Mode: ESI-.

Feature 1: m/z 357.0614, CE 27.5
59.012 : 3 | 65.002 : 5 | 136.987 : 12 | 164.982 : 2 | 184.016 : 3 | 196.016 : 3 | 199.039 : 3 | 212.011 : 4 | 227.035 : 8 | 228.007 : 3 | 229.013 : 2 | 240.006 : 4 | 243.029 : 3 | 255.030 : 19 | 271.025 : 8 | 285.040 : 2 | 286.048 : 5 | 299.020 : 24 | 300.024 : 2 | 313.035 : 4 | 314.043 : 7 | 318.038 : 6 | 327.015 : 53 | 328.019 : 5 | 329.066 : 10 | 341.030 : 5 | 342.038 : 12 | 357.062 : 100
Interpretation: Likely formula C18H14O8 ([M-H]-, ion C18H13O8-). Confidence 0.99.
Peaks:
- 227.035: C13H7O4-
- 285.040: C15H9O6-
- 313.035: C16H9O7-
- 314.043: C16H10O7-•
- 318.038: C15H10O8-•
- 329.066: C17H13O7-
- 341.030: C17H9O8-
- 342.038: C17H10O8-•
- 357.062: C18H13O8- (precursor)

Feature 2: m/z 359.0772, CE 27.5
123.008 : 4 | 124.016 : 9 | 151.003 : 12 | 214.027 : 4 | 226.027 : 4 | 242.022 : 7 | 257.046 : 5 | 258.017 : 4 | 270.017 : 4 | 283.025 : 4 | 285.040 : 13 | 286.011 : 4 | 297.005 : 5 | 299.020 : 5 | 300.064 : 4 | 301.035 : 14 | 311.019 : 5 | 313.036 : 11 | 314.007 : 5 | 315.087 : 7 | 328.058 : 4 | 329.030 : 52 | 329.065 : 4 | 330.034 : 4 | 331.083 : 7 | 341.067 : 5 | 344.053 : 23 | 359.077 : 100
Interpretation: Composition C18H15O8-; not identified further. Confidence 1.00.
Peaks:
- 124.016: C6H4O3-•
- 257.046: C14H9O5-
- 285.040: C15H9O6-
- 301.035: C15H9O7-
- 313.036: C16H9O7-
- 315.087: C17H15O6-
- 329.030: C16H9O8-
- 331.083: C17H15O7-
- 341.067: C18H13O7-
- 344.053: C17H12O8-•
- 359.077: C18H15O8- (precursor)

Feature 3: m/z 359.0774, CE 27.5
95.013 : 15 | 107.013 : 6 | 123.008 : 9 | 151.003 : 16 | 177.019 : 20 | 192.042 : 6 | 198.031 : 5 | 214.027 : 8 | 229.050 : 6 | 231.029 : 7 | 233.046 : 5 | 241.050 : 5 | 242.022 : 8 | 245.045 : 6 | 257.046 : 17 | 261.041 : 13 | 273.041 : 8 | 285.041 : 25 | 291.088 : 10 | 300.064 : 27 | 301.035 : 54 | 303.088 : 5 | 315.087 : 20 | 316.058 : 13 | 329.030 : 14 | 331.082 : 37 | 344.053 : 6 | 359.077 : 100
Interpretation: Composition C18H15O8-; not identified further. Confidence 1.00.
Peaks:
- 177.019: C9H5O4-
- 192.042: C10H8O4-•
- 229.050: C13H9O4-
- 231.029: C12H7O5-
- 233.046: C12H9O5-
- 241.050: C14H9O4-
- 245.045: C13H9O5-
- 257.046: C14H9O5-
- 261.041: C13H9O6-
- 273.041: C14H9O6-
- 285.041: C15H9O6-
- 300.064: C16H12O6-•
- 301.035: C15H9O7-
- 303.088: C16H15O6-
- 315.087: C17H15O6-
- 316.058: C16H12O7-•
- 329.030: C16H9O8-
- 331.082: C17H15O7-
- 344.053: C17H12O8-•
- 359.077: C18H15O8- (precursor)

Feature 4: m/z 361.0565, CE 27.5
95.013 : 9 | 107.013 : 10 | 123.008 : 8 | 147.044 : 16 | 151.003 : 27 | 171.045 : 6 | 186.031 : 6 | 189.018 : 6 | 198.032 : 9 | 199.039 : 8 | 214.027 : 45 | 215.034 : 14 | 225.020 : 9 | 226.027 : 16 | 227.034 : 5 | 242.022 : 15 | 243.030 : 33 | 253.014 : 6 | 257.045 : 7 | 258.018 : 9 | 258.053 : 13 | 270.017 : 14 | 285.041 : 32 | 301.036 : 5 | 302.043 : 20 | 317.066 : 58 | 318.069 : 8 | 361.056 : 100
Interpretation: Likely formula C17H14O9 ([M-H]-, ion C17H13O9-). Confidence 0.99.
Peaks:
- 147.044: C9H7O2-
- 171.045: C11H7O2-
- 199.039: C12H7O3-
- 243.030: C13H7O5-
- 257.045: C14H9O5-
- 258.053: C14H10O5-•
- 285.041: C15H9O6-
- 301.036: C15H9O7-
- 302.043: C15H10O7-•
- 317.066: C16H13O7-
- 361.056: C17H13O9- (precursor)

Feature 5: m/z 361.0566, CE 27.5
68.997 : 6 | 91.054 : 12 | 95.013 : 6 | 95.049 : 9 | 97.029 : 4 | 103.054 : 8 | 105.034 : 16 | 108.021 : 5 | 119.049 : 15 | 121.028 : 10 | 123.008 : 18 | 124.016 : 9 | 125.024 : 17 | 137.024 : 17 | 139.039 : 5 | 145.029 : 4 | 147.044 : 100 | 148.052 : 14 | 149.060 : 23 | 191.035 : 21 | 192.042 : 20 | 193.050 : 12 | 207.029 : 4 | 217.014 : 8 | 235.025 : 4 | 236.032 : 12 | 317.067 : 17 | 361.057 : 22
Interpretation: Likely formula C17H14O9 ([M-H]-, ion C17H13O9-). Confidence 1.00.
Peaks:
- 119.049: C8H7O-
- 121.028: C7H5O2-
- 125.024: C6H5O3-
- 137.024: C7H5O3-
- 139.039: C7H7O3-
- 147.044: C9H7O2-
- 148.052: C9H8O2-•
- 149.060: C9H9O2-
- 191.035: C10H7O4-
- 192.042: C10H8O4-•
- 193.050: C10H9O4-
- 207.029: C10H7O5-
- 235.025: C11H7O6-
- 236.032: C11H8O6-•
- 317.067: C16H13O7-
- 361.057: C17H13O9- (precursor)
